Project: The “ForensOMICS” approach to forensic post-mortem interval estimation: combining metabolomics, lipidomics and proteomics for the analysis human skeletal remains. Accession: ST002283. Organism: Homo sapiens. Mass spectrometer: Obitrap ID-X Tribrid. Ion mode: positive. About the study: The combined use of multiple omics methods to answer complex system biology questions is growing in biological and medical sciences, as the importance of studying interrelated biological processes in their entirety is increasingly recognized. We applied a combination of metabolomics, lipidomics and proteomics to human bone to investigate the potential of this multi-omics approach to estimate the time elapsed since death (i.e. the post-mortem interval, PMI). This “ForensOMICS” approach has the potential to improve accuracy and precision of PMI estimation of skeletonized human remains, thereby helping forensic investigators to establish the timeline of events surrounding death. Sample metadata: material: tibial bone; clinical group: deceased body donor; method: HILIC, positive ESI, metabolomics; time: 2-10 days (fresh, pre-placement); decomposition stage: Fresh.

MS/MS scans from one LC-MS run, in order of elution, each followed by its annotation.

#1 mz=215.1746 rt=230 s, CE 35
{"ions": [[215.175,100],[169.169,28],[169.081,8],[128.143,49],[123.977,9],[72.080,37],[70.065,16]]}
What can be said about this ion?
Likely formula C11H22N2O2 ([M+H]+, ion C11H23N2O2+). Likely class: Carboxylic acids and derivatives. Estimated probability 0.82.
Peak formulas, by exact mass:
215.175 precursor
169.169 C10H21N2+
128.143 C8H18N+
72.080 C4H10N+
70.065 C4H8N+

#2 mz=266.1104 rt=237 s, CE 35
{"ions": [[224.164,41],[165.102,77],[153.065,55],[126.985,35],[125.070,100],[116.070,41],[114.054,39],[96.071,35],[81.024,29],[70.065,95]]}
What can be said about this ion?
The ion is C10H17N3NaO4+. This ion alone may not settle the call. Estimated probability 0.97.
Peak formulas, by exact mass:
165.102 C9H13N2O+
153.065 C7H9N2O2+
125.070 C6H9N2O+
116.070 C5H10NO2+
114.054 C5H8NO2+
70.065 C4H8N+

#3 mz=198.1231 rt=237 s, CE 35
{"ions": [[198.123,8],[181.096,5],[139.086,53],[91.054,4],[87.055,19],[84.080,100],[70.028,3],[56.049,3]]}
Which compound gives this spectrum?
The ion is C9H16N3O2+. Estimated probability 0.99.
Peak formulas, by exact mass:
198.123 precursor
181.096 C9H13N2O2+
139.086 C7H11N2O+
87.055 C3H7N2O+
84.080 C5H10N+
Candidates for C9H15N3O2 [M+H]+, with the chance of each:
3-amino-4-(3,6-dihydro-2H-pyridin-1-yl)-4-oxobutanamide, NC(=O)CC(N)C(=O)N1CC=CCC1, p=10%
other, p=90%
